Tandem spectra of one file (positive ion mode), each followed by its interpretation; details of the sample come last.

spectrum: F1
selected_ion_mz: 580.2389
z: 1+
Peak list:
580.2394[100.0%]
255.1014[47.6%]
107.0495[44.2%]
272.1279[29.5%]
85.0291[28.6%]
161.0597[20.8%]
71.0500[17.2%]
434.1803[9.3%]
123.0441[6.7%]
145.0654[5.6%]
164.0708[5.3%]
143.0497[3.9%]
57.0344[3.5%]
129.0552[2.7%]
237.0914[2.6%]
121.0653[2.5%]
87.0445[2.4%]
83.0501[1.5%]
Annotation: C28H38NO12+; most likely C28H37NO12 as [M+H]+. No structure assigned. Estimated probability 0.99. CE 27.5.
Peak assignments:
57.0344: C3H5O+
71.0500: C4H7O+
85.0291: C4H5O2+
87.0445: C4H7O2+
107.0495: C7H7O+
121.0653: C8H9O+
123.0441: C7H7O2+
129.0552: C6H9O3+
143.0497: C10H7O+
145.0654: C10H9O+
161.0597: C10H9O2+
164.0708: C9H10NO2+
237.0914: C16H13O2+
255.1014: C16H15O3+
272.1279: C16H18NO3+
434.1803: C22H28NO8+ loss of C6H10O4
580.2394: precursor

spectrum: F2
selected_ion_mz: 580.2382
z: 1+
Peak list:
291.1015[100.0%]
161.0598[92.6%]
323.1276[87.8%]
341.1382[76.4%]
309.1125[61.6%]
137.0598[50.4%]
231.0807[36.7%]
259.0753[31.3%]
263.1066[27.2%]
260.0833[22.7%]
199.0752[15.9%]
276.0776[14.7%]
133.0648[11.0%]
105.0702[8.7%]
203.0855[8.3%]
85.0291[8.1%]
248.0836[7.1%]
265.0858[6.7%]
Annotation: C28H38NO12+; most likely C28H34O12 as [M+NH4]+. No structure assigned. Estimated probability 0.99. CE 27.5.
Peak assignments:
85.0291: C4H5O2+
105.0702: C8H9+
133.0648: C9H9O+
137.0598: C8H9O2+
161.0598: C10H9O2+
199.0752: C13H11O2+
203.0855: C16H11+
231.0807: C17H11O+
259.0753: C18H11O2+
260.0833: C18H12O2+•
263.1066: C18H15O2+
265.0858: C17H13O3+
276.0776: C18H12O3+•
291.1015: C19H15O3+
309.1125: C19H17O4+
323.1276: C20H19O4+
341.1382: C20H21O5+

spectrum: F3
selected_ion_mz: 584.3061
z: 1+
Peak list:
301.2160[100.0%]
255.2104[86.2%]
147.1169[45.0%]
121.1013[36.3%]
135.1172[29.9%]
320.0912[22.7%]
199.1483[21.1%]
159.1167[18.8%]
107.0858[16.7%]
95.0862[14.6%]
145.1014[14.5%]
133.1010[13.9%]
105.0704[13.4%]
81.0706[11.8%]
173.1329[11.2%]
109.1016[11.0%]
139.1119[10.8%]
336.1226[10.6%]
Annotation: Ion formula C29H46NO11+; adduct and structure open. Class: Prenol lipids. Estimated probability 1.00. CE 27.5.
Peak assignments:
81.0706: C6H9+
95.0862: C7H11+
105.0704: C8H9+
107.0858: C8H11+
109.1016: C8H13+
121.1013: C9H13+
133.1010: C10H13+
135.1172: C10H15+
139.1119: C9H15O+
145.1014: C11H13+
147.1169: C11H15+
159.1167: C12H15+
173.1329: C13H17+
199.1483: C15H19+
255.2104: C19H27+
301.2160: C20H29O2+
320.0912: C19H14NO4+

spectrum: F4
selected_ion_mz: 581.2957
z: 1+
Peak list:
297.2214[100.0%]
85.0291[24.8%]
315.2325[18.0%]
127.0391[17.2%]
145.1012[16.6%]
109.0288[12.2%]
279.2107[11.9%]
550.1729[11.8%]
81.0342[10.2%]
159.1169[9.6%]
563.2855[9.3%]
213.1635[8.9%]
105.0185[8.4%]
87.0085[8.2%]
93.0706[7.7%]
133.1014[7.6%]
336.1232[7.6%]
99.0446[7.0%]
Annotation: Ion formula C30H45O11+; adduct and structure open. Class: Steroids and steroid derivatives. Estimated probability 0.99. CE 27.5.
Peak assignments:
81.0342: C5H5O+
85.0291: C4H5O2+
87.0085: C3H3O3+
93.0706: C7H9+
99.0446: C5H7O2+
105.0185: C3H5O4+
109.0288: C6H5O2+
127.0391: C6H7O3+
133.1014: C10H13+
145.1012: C11H13+
159.1169: C12H15+
213.1635: C16H21+
279.2107: C21H27+
297.2214: C21H29O+
315.2325: C21H31O2+
563.2855: C30H43O10+ loss of H2O

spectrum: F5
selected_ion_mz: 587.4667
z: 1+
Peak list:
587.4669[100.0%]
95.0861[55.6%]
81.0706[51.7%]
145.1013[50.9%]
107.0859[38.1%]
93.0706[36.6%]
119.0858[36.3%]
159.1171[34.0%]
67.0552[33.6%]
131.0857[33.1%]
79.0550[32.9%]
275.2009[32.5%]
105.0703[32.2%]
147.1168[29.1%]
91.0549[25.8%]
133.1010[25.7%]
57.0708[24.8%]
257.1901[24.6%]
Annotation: Ion formula C37H63O5+; adduct and structure open. Estimated probability 0.95. CE 27.5.
Peak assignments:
57.0708: C4H9+
67.0552: C5H7+
79.0550: C6H7+
81.0706: C6H9+
91.0549: C7H7+
93.0706: C7H9+
95.0861: C7H11+
105.0703: C8H9+
107.0859: C8H11+
119.0858: C9H11+
131.0857: C10H11+
133.1010: C10H13+
145.1013: C11H13+
147.1168: C11H15+
159.1171: C12H15+
257.1901: C18H25O+
275.2009: C18H27O2+
587.4669: precursor

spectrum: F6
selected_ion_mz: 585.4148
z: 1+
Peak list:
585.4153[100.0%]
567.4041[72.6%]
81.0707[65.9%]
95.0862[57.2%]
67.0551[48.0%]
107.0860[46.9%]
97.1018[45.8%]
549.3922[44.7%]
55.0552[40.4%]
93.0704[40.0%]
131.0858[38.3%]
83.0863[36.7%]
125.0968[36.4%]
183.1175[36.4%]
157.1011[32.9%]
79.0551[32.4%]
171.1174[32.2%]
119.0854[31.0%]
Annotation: Ion formula C36H57O6+; adduct and structure open. Estimated probability 0.94. CE 27.5.
Peak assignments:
55.0552: C4H7+
67.0551: C5H7+
79.0551: C6H7+
81.0707: C6H9+
83.0863: C6H11+
93.0704: C7H9+
95.0862: C7H11+
97.1018: C7H13+
107.0860: C8H11+
119.0854: C9H11+
125.0968: C8H13O+
131.0858: C10H11+
157.1011: C12H13+
171.1174: C13H15+
183.1175: C14H15+
549.3922: C36H53O4+ loss of 2 H2O
567.4041: C36H55O5+ loss of H2O
585.4153: precursor

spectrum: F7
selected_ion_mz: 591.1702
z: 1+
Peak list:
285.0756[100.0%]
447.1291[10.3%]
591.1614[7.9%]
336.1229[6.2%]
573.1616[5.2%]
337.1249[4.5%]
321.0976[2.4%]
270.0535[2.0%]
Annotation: Ion formula C28H31O14+; adduct and structure open. Estimated probability 0.96. CE 27.5.
Peak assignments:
285.0756: C16H13O5+
447.1291: C22H23O10+ loss of C6H8O4
573.1616: C28H29O13+ loss of H2O

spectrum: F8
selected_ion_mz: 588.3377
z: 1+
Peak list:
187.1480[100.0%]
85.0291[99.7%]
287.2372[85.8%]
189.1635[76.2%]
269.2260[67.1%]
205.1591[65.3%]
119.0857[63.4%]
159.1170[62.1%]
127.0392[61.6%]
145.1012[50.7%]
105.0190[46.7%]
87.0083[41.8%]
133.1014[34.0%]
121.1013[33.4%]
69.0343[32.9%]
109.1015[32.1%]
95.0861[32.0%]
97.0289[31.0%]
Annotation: C29H50NO11+; most likely C29H46O11 as [M+NH4]+. No structure assigned. Class: Prenol lipids. Estimated probability 0.98. CE 27.5.
Peak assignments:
69.0343: C4H5O+
85.0291: C4H5O2+
87.0083: C3H3O3+
95.0861: C7H11+
97.0289: C5H5O2+
105.0190: C3H5O4+
109.1015: C8H13+
119.0857: C9H11+
121.1013: C9H13+
127.0392: C6H7O3+
133.1014: C10H13+
145.1012: C11H13+
159.1170: C12H15+
187.1480: C14H19+
189.1635: C14H21+
205.1591: C14H21O+
269.2260: C20H29+
287.2372: C20H31O+
Candidates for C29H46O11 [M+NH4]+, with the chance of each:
C=C1C(OC2OC(CO)C(O)C(O)C2O)CC2C(C)(C)C(O)CCC2(C)C1CCC(C)=CCOC(=O)CC(=O)O: 0.30
C=C1C(OC2OC(COC(=O)CC(=O)O)C(O)C(O)C2O)CC2C(C)(C)C(O)CCC2(C)C1CCC(C)=CCO: 0.13
other: 0.57

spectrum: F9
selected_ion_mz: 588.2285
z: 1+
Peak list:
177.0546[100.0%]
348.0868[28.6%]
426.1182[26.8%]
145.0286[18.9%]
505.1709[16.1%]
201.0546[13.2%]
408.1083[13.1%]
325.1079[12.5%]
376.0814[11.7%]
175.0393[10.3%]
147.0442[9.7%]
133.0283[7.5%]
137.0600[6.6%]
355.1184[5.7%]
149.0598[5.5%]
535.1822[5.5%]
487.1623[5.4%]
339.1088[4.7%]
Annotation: C26H38NO14+; most likely C26H34O14 as [M+NH4]+. No structure assigned. Class: Lignan glycosides. Estimated probability 0.99. CE 27.5.
Peak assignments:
133.0283: C8H5O2+
137.0600: C8H9O2+
145.0286: C9H5O2+
147.0442: C9H7O2+
149.0598: C9H9O2+
175.0393: C10H7O3+
177.0546: C10H9O3+
201.0546: C12H9O3+
339.1088: C16H19O8+
487.1623: C25H27O10+ loss of CH11NO4
505.1709: C25H29O11+ loss of CH9NO3
535.1822: C26H31O12+ loss of 2 H2O + NH3

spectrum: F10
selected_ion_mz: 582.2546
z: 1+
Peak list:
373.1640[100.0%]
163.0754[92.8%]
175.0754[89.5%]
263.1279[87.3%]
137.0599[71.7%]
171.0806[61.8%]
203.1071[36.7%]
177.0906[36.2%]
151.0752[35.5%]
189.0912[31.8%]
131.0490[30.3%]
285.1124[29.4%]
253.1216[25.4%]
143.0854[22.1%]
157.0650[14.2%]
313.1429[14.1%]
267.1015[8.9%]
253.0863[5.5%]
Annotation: C28H40NO12+; most likely C28H36O12 as [M+NH4]+. No structure assigned. Estimated probability 0.98. CE 27.5.
Peak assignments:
131.0490: C9H7O+
137.0599: C8H9O2+
143.0854: C11H11+
151.0752: C9H11O2+
157.0650: C11H9O+
163.0754: C10H11O2+
171.0806: C12H11O+
175.0754: C11H11O2+
177.0906: C11H13O2+
189.0912: C12H13O2+
203.1071: C13H15O2+
253.0863: C16H13O3+
253.1216: C17H17O2+
263.1279: C15H19O4+
267.1015: C17H15O3+
285.1124: C17H17O4+
313.1429: C19H21O4+
373.1640: C21H25O6+
Candidates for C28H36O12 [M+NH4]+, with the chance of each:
COc1cc(C2Oc3c(OC)cc(CCCOC(C)=O)cc3C2COC2OC(CO)C(O)C(O)C2O)ccc1O: 0.15
other: 0.85

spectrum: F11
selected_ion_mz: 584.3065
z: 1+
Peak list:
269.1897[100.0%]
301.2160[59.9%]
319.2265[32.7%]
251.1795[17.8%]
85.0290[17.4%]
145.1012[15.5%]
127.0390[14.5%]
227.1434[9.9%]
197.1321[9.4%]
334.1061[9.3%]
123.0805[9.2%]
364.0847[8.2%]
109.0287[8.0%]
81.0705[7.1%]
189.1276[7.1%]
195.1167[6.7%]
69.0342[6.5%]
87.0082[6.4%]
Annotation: C29H46NO11+; most likely C29H42O11 as [M+NH4]+. No structure assigned. Estimated probability 0.99. CE 27.5.
Peak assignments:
69.0342: C4H5O+
81.0705: C6H9+
85.0290: C4H5O2+
87.0082: C3H3O3+
109.0287: C6H5O2+
123.0805: C8H11O+
127.0390: C6H7O3+
145.1012: C11H13+
189.1276: C13H17O+
195.1167: C15H15+
197.1321: C15H17+
227.1434: C16H19O+
251.1795: C19H23+
269.1897: C19H25O+
301.2160: C20H29O2+
319.2265: C20H31O3+

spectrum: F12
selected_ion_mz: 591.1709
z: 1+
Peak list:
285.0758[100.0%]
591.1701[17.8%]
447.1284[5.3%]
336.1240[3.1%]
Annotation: Ion formula C28H31O14+; adduct and structure open. Estimated probability 0.96. CE 27.5.
Peak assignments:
285.0758: C16H13O5+
447.1284: C22H23O10+ loss of C6H8O4
591.1701: precursor

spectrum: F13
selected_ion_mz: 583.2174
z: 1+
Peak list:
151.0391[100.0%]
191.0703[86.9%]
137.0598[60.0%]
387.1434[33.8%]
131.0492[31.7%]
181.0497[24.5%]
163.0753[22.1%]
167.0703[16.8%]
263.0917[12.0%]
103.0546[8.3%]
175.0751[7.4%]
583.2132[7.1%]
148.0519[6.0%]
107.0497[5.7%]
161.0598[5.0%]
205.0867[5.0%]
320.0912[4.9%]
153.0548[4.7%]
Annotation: C31H35O11+; most likely C31H34O11 as [M+H]+. No structure assigned. Class: Furanoid lignans. Estimated probability 0.83. CE 27.5.
Peak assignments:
103.0546: C8H7+
107.0497: C7H7O+
131.0492: C9H7O+
137.0598: C8H9O2+
151.0391: C8H7O3+
153.0548: C8H9O3+
161.0598: C10H9O2+
163.0753: C10H11O2+
167.0703: C9H11O3+
175.0751: C11H11O2+
181.0497: C9H9O4+
191.0703: C11H11O3+
205.0867: C12H13O3+
263.0917: C14H15O5+
387.1434: C21H23O7+ loss of C10H12O4
583.2132: precursor

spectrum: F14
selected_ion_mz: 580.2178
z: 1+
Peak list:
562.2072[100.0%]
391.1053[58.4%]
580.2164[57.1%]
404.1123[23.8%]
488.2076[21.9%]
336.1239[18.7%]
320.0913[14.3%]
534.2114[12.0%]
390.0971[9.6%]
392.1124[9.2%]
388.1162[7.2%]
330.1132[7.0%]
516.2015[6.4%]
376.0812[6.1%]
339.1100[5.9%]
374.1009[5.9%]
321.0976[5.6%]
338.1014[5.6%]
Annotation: Best ion formula, uncertain: C31H34NO10+. Estimated probability 0.58. CE 27.5.
Peak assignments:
320.0913: C19H14NO4+
330.1132: C21H16NO3+
336.1239: C20H18NO4+
338.1014: C19H16NO5+
376.0812: C21H14NO6+
390.0971: C22H16NO6+ loss of C9H18O4
391.1053: C22H17NO6+•
392.1124: C22H18NO6+ loss of C9H16O4
404.1123: C23H18NO6+ loss of C8H16O4
488.2076: C29H30NO6+ loss of C2H4O4
516.2015: C30H30NO7+ loss of CH2O2 + H2O
534.2114: C30H32NO8+ loss of CH2O2
562.2072: C31H32NO9+ loss of H2O
580.2164: precursor

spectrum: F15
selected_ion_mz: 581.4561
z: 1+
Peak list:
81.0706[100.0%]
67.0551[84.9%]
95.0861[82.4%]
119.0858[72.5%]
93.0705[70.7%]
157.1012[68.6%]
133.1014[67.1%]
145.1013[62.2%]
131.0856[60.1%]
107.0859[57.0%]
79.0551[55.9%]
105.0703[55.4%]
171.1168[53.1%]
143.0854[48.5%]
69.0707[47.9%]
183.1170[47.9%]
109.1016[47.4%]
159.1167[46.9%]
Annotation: Ion formula C38H61O4+; adduct and structure open. Estimated probability 0.93. CE 27.5.
Peak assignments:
67.0551: C5H7+
69.0707: C5H9+
79.0551: C6H7+
81.0706: C6H9+
93.0705: C7H9+
95.0861: C7H11+
105.0703: C8H9+
107.0859: C8H11+
109.1016: C8H13+
119.0858: C9H11+
131.0856: C10H11+
133.1014: C10H13+
143.0854: C11H11+
145.1013: C11H13+
157.1012: C12H13+
159.1167: C12H15+
171.1168: C13H15+
183.1170: C14H15+

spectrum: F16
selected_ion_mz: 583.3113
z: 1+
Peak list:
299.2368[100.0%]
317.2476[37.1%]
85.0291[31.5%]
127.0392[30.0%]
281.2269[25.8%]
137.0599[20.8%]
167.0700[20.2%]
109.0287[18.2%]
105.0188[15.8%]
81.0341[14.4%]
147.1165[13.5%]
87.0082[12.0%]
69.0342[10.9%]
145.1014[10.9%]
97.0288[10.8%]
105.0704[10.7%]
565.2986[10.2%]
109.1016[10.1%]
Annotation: Ion formula C30H47O11+; adduct and structure open. Class: Steroids and steroid derivatives. Estimated probability 1.00. CE 27.5.
Peak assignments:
69.0342: C4H5O+
81.0341: C5H5O+
85.0291: C4H5O2+
87.0082: C3H3O3+
97.0288: C5H5O2+
105.0188: C3H5O4+
105.0704: C8H9+
109.0287: C6H5O2+
109.1016: C8H13+
127.0392: C6H7O3+
137.0599: C8H9O2+
145.1014: C11H13+
147.1165: C11H15+
167.0700: C9H11O3+
281.2269: C21H29+
299.2368: C21H31O+
317.2476: C21H33O2+

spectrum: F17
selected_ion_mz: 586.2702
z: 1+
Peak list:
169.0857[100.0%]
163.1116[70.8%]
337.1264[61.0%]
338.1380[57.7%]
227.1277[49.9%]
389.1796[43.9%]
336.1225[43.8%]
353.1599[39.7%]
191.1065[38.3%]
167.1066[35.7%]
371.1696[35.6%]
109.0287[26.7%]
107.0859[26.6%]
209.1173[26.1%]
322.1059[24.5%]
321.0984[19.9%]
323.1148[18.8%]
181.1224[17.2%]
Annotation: C24H44NO15+; most likely C24H40O15 as [M+NH4]+. No structure assigned. Estimated probability 0.99. CE 27.5.
Peak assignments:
107.0859: C8H11+
109.0287: C6H5O2+
163.1116: C11H15O+
167.1066: C10H15O2+
169.0857: C9H13O3+
181.1224: C11H17O2+
191.1065: C12H15O2+
209.1173: C12H17O3+
227.1277: C12H19O4+
321.0984: C16H17O7+
322.1059: C16H18O7+•
389.1796: C18H29O9+ loss of C6H15NO6

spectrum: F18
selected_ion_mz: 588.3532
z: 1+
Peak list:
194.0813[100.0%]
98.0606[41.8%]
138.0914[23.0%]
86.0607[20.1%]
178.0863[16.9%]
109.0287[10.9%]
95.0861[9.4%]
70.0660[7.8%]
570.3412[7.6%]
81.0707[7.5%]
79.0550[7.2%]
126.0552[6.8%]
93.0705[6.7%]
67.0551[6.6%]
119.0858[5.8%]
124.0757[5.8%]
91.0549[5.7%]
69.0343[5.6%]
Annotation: Best ion formula, uncertain: C33H50NO8+. Estimated probability 0.82. CE 27.5.
Peak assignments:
67.0551: C5H7+
69.0343: C4H5O+
70.0660: C4H8N+
79.0550: C6H7+
81.0707: C6H9+
86.0607: C4H8NO+
91.0549: C7H7+
93.0705: C7H9+
95.0861: C7H11+
98.0606: C5H8NO+
109.0287: C6H5O2+
119.0858: C9H11+
124.0757: C7H10NO+
126.0552: C6H8NO2+
138.0914: C8H12NO+
178.0863: C10H12NO2+
194.0813: C10H12NO3+
570.3412: C33H48NO7+ loss of H2O

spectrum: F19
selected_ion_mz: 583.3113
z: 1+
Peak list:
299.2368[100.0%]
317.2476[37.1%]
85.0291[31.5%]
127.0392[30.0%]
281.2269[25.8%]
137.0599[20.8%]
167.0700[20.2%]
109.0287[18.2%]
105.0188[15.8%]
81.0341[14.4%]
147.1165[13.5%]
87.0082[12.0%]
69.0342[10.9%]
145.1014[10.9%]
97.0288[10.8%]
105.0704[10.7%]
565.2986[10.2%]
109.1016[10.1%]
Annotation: Ion formula C30H47O11+; adduct and structure open. Class: Steroids and steroid derivatives. Estimated probability 1.00. CE 27.5.
Peak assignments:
69.0342: C4H5O+
81.0341: C5H5O+
85.0291: C4H5O2+
87.0082: C3H3O3+
97.0288: C5H5O2+
105.0188: C3H5O4+
105.0704: C8H9+
109.0287: C6H5O2+
109.1016: C8H13+
127.0392: C6H7O3+
137.0599: C8H9O2+
145.1014: C11H13+
147.1165: C11H15+
167.0700: C9H11O3+
281.2269: C21H29+
299.2368: C21H31O+
317.2476: C21H33O2+

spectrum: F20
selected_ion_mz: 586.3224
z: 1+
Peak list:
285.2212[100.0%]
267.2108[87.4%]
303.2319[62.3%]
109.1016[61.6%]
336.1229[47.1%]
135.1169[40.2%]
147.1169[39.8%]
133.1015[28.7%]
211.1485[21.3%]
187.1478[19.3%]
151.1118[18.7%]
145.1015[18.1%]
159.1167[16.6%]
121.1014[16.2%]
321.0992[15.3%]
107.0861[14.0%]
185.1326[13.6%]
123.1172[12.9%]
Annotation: Level 3: related to the [M+NH4]+ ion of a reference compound, C=C1C(OC2OC(CO)C(O)C(O)C2O)CC2C(C)(C)C(O)CCC2(C)C1CCC(C)=CCOC(=O)CC(=O)O, with -H2 (-2.0157 Da). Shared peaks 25, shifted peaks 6. Likely C29H44O11, observed as [M+NH4]+. The link is tentative. CE 27.5.
Peak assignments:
107.0861: C8H11+
109.1016: C8H13+
121.1014: C9H13+
123.1172: C9H15+
133.1015: C10H13+
135.1169: C10H15+
145.1015: C11H13+
147.1169: C11H15+
159.1167: C12H15+
185.1326: C14H17+
187.1478: C14H19+
211.1485: C16H19+
267.2108: C20H27+
285.2212: C20H29O+
303.2319: C20H31O2+

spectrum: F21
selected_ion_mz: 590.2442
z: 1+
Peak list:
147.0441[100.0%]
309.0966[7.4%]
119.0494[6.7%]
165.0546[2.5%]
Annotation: C26H40NO14+; most likely C26H36O14 as [M+NH4]+. No structure assigned. Estimated probability 0.99. CE 27.5.
Peak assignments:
119.0494: C8H7O+
147.0441: C9H7O2+
309.0966: C15H17O7+

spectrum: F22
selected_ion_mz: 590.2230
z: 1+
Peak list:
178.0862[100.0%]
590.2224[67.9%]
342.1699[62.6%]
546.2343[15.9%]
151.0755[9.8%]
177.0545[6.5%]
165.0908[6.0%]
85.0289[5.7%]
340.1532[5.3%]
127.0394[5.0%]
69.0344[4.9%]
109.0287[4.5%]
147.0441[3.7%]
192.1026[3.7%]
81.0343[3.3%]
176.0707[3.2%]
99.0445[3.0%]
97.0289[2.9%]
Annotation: Best ion formula, uncertain: C29H36NO12+. Estimated probability 0.79. CE 27.5.
Peak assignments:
69.0344: C4H5O+
85.0289: C4H5O2+
109.0287: C6H5O2+
127.0394: C6H7O3+
151.0755: C9H11O2+
165.0908: C10H13O2+
177.0545: C10H9O3+
178.0862: C10H12NO2+
340.1532: C20H22NO4+
342.1699: C20H24NO4+
546.2343: C28H36NO10+ loss of CO2
590.2224: precursor

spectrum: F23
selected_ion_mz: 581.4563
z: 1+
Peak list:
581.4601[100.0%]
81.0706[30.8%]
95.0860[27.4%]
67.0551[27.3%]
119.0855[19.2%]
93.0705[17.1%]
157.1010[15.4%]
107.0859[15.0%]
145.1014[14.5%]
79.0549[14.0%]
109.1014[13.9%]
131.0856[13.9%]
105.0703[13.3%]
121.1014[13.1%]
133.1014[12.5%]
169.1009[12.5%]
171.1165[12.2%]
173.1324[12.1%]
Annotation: Ion formula C38H61O4+; adduct and structure open. Estimated probability 0.93. CE 27.5.
Peak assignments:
67.0551: C5H7+
79.0549: C6H7+
81.0706: C6H9+
93.0705: C7H9+
95.0860: C7H11+
105.0703: C8H9+
107.0859: C8H11+
109.1014: C8H13+
119.0855: C9H11+
121.1014: C9H13+
131.0856: C10H11+
133.1014: C10H13+
145.1014: C11H13+
157.1010: C12H13+
169.1009: C13H13+
171.1165: C13H15+
173.1324: C13H17+
581.4601: precursor

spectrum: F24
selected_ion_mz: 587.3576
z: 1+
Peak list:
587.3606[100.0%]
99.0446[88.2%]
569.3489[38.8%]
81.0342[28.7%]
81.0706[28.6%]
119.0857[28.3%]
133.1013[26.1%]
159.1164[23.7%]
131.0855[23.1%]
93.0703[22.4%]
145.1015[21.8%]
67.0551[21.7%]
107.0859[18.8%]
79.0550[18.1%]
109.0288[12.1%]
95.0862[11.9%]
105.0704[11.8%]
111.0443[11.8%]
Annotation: Best ion formula, uncertain: C34H51O8+. Estimated probability 0.86. CE 27.5.
Peak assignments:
67.0551: C5H7+
79.0550: C6H7+
81.0342: C5H5O+
81.0706: C6H9+
93.0703: C7H9+
95.0862: C7H11+
99.0446: C5H7O2+
105.0704: C8H9+
107.0859: C8H11+
109.0288: C6H5O2+
111.0443: C6H7O2+
119.0857: C9H11+
131.0855: C10H11+
133.1013: C10H13+
145.1015: C11H13+
159.1164: C12H15+
569.3489: C34H49O7+ loss of H2O
587.3606: precursor

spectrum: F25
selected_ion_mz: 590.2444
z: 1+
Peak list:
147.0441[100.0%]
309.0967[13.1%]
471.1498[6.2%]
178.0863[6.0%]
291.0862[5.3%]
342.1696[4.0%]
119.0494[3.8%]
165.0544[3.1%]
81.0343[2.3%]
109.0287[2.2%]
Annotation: C26H40NO14+; most likely C26H36O14 as [M+NH4]+. No structure assigned. Estimated probability 0.97. CE 27.5.
Peak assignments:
147.0441: C9H7O2+
178.0863: C10H12NO2+
291.0862: C15H15O6+
309.0967: C15H17O7+
471.1498: C21H27O12+ loss of C5H13NO2

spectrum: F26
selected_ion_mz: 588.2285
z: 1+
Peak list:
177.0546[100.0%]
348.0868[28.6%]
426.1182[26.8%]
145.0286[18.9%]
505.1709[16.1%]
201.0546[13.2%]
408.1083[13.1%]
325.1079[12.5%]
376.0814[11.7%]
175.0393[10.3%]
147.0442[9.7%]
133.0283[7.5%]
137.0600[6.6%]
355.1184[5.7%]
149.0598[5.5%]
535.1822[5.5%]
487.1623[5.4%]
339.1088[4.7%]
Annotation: C26H38NO14+; most likely C26H34O14 as [M+NH4]+. No structure assigned. Estimated probability 0.99. CE 27.5.
Peak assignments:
133.0283: C8H5O2+
137.0600: C8H9O2+
145.0286: C9H5O2+
147.0442: C9H7O2+
149.0598: C9H9O2+
175.0393: C10H7O3+
177.0546: C10H9O3+
201.0546: C12H9O3+
339.1088: C16H19O8+
487.1623: C25H27O10+ loss of CH11NO4
505.1709: C25H29O11+ loss of CH9NO3
535.1822: C26H31O12+ loss of 2 H2O + NH3

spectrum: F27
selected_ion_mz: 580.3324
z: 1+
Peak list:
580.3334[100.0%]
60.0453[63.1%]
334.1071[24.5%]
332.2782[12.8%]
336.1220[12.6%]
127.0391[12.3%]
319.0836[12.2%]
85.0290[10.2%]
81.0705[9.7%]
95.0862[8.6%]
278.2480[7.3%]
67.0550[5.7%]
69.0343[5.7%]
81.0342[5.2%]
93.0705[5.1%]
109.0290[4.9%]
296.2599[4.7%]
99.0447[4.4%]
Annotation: C27H50NO12+; most likely C27H49NO12 as [M+H]+. No structure assigned. Estimated probability 0.93. CE 27.5.
Peak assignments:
60.0453: C2H6NO+
67.0550: C5H7+
69.0343: C4H5O+
81.0342: C5H5O+
81.0705: C6H9+
85.0290: C4H5O2+
93.0705: C7H9+
95.0862: C7H11+
99.0447: C5H7O2+
109.0290: C6H5O2+
127.0391: C6H7O3+
278.2480: C18H32NO+
296.2599: C18H34NO2+
580.3334: precursor

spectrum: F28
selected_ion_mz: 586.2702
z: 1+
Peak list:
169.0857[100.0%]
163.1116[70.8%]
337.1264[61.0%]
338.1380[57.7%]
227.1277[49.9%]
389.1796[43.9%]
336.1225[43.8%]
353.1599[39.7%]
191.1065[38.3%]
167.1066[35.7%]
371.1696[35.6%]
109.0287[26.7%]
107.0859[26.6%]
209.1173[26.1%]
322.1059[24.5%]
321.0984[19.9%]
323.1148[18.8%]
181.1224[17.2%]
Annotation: C24H44NO15+; most likely C24H40O15 as [M+NH4]+. No structure assigned. Estimated probability 0.99. CE 27.5.
Peak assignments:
107.0859: C8H11+
109.0287: C6H5O2+
163.1116: C11H15O+
167.1066: C10H15O2+
169.0857: C9H13O3+
181.1224: C11H17O2+
191.1065: C12H15O2+
209.1173: C12H17O3+
227.1277: C12H19O4+
321.0984: C16H17O7+
322.1059: C16H18O7+•
389.1796: C18H29O9+ loss of C6H15NO6

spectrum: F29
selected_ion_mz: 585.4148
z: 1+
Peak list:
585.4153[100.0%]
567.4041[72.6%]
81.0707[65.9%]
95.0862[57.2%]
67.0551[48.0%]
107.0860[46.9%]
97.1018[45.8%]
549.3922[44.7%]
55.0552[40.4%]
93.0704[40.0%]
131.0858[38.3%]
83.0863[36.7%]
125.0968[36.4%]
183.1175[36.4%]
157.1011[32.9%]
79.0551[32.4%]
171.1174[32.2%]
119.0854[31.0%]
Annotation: Ion formula C36H57O6+; adduct and structure open. Estimated probability 0.94. CE 27.5.
Peak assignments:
55.0552: C4H7+
67.0551: C5H7+
79.0551: C6H7+
81.0707: C6H9+
83.0863: C6H11+
93.0704: C7H9+
95.0862: C7H11+
97.1018: C7H13+
107.0860: C8H11+
119.0854: C9H11+
125.0968: C8H13O+
131.0858: C10H11+
157.1011: C12H13+
171.1174: C13H15+
183.1175: C14H15+
549.3922: C36H53O4+ loss of 2 H2O
567.4041: C36H55O5+ loss of H2O
585.4153: precursor

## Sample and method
Source given for the study: Coptis chinensis
Instrument: Q Exactive
Study: Reference metabolome of Coptis chinensis, several tissues, redundant spectra removed
